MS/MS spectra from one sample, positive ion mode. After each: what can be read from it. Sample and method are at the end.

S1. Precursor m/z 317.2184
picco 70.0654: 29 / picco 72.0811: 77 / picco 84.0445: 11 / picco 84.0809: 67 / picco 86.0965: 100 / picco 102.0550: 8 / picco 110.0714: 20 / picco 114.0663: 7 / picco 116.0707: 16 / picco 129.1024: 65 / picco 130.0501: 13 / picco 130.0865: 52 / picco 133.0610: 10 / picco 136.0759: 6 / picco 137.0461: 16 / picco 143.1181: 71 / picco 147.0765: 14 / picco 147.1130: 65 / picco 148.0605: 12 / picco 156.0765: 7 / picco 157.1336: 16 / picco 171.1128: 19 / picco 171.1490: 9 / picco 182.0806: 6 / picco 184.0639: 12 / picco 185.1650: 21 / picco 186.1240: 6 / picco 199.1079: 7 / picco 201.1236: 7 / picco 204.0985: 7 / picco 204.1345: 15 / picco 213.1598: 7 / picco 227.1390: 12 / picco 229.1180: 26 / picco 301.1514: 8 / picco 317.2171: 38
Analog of isoleucylisoleucyllysine (CCC(C)C(N)C(=O)NC(C(=O)NC(CCCCN)C(=O)O)C(C)CC); mass difference -56.0626, -C4H8. (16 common, 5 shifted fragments) Ion C14H29N4O4+, neutral C14H28N4O4. The scaffold is a hypothesis. RT 22 s.
Peak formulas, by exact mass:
- 70.0654 = C4H8N+
- 72.0811 = C4H10N+
- 84.0445 = C4H6NO+
- 84.0809 = C5H10N+
- 86.0965 = C5H12N+
- 102.0550 = C4H8NO2+
- 110.0714 = C5H8N3+
- 114.0663 = C4H8N3O+
- 116.0707 = C5H10NO2+
- 129.1024 = C6H13N2O+
- 130.0501 = C5H8NO3+
- 130.0865 = C6H12NO2+
- 136.0759 = C8H10NO+
- 143.1181 = C7H15N2O+
- 147.1130 = C6H15N2O2+
- 156.0765 = C6H10N3O2+
- 171.1128 = C8H15N2O2+
- 186.1240 = C8H16N3O2+
- 204.1345 = C8H18N3O3+
- 317.2171 = C14H29N4O4+ (precursor)

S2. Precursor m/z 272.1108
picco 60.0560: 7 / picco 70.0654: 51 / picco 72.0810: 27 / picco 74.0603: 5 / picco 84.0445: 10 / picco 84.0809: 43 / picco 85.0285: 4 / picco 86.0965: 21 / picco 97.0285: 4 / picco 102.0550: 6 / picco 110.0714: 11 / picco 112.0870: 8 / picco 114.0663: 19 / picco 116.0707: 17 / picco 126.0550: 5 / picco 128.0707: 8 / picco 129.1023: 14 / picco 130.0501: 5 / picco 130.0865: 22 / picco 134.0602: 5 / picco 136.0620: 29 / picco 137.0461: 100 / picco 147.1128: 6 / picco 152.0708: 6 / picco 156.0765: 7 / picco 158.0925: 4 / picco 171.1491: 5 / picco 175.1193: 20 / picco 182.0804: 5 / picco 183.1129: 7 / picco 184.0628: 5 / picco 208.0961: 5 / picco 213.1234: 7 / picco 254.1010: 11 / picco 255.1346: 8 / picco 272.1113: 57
C10H19NNaO6+; most likely C10H19NO6 as [M+Na]+. No structure assigned. Class: Carboxylic acids and derivatives. Another ion of the same compound would help confirm this. RT 24 s.
Peak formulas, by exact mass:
- 70.0654 = C4H8N+
- 72.0810 = C4H10N+
- 74.0603 = C3H8NO+
- 84.0445 = C4H6NO+
- 84.0809 = C5H10N+
- 85.0285 = C4H5O2+
- 86.0965 = C5H12N+
- 97.0285 = C5H5O2+
- 102.0550 = C4H8NO2+
- 116.0707 = C5H10NO2+
- 126.0550 = C6H8NO2+
- 128.0707 = C6H10NO2+
- 130.0501 = C5H8NO3+
- 130.0865 = C6H12NO2+
- 134.0602 = C8H8NO+
- 152.0708 = C8H10NO2+
- 208.0961 = C9H15NNaO3+ (loss of CH2O2 + H2O)
- 254.1010 = C10H17NNaO5+ (loss of H2O)
- 272.1113 = C10H19NNaO6+ (precursor)

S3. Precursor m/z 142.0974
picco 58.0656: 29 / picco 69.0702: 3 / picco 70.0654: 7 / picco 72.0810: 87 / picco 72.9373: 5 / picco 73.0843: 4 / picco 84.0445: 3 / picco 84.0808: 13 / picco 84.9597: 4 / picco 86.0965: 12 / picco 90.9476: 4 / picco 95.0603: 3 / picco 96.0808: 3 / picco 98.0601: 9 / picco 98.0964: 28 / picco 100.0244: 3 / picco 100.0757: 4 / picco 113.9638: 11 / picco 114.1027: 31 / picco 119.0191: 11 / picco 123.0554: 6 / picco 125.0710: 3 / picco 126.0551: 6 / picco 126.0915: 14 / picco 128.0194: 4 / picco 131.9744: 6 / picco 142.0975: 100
The ion is C6H12N3O+. RT 26 s.
Peak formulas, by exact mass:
- 58.0656 = C3H8N+ (loss of C3H4N2O)
- 70.0654 = C4H8N+ (loss of C2H4N2O)
- 72.0810 = C4H10N+ (loss of C2H2N2O)
- 84.0808 = C5H10N+ (loss of CH2N2O)
- 86.0965 = C5H12N+ (loss of CN2O)
- 98.0601 = C5H8NO+ (loss of CH4N2)
- 100.0757 = C5H10NO+ (loss of CH2N2)
- 114.1027 = C5H12N3+ (loss of CO)
- 142.0975 = C6H12N3O+ (precursor)
Ranked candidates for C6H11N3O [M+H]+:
- 2-imino-1,5,5-trimethylimidazolidin-4-one, CN1C(=N)NC(=O)C1(C)C (31%)
- other (69%)

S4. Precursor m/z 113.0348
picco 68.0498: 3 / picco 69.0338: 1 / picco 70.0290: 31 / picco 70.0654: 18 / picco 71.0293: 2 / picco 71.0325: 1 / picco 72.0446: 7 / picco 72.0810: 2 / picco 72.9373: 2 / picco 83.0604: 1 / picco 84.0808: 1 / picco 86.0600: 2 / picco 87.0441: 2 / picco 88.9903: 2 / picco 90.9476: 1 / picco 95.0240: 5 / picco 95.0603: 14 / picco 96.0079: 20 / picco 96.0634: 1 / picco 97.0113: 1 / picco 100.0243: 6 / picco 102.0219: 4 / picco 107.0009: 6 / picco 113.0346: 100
C4H5N2O2+; most likely C4H4N2O2 as [M+H]+. No structure assigned. RT 24 s.
Peak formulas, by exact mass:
- 70.0290 = C3H4NO+ (loss of HNCO)
- 95.0240 = C4H3N2O+ (loss of H2O)
- 96.0079 = C4H2NO2+ (loss of NH3)
- 113.0346 = C4H5N2O2+ (precursor)
Ranked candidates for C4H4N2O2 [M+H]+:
- Uracil, O=c1cc[nH]c(=O)[nH]1 (36%)
- 4-iminooxazin-3-one, N=c1cco[nH]c1=O (5%)
- other (59%)

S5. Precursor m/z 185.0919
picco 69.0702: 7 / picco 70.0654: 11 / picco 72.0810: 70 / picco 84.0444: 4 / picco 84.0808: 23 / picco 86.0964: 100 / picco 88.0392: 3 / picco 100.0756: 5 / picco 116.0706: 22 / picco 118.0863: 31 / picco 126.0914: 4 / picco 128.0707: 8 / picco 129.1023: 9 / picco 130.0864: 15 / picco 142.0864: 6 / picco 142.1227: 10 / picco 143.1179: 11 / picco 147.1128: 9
The ion is C8H13N2O3+. RT 26 s.
Peak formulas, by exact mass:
- 69.0702 = C5H9+
- 70.0654 = C4H8N+
- 72.0810 = C4H10N+
- 84.0444 = C4H6NO+
- 84.0808 = C5H10N+
- 86.0964 = C5H12N+ (loss of C3HNO3)
- 100.0756 = C5H10NO+ (loss of C3H3NO2)
- 116.0706 = C5H10NO2+ (loss of C3H3NO)
- 118.0863 = C5H12NO2+ (loss of C3HNO)
- 126.0914 = C7H12NO+ (loss of CHNO2)
- 128.0707 = C6H10NO2+ (loss of C2H3NO)
- 129.1023 = C6H13N2O+ (loss of C2O2)
- 130.0864 = C6H12NO2+ (loss of C2HNO)
- 142.0864 = C7H12NO2+ (loss of HNCO)

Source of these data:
Sample origin: Mus musculus
Instrument: Q-Exactive
Study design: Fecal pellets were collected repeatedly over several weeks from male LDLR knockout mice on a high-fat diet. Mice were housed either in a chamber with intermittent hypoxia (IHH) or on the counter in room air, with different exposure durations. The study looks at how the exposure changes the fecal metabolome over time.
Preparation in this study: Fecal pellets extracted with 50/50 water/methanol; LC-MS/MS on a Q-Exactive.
Cage: 4
Genotype: LDLR knockout
Material: feces
Extract: 50/50 water/methanol
Treatment: room air control
Time: collection 1
Dose: 8 weeks
Latitude and longitude as deposited: 32.84 N, 117.26 W
Medium: high-fat diet
Setting: On counter
Title: Mouse Fecal Metabolites
Accession: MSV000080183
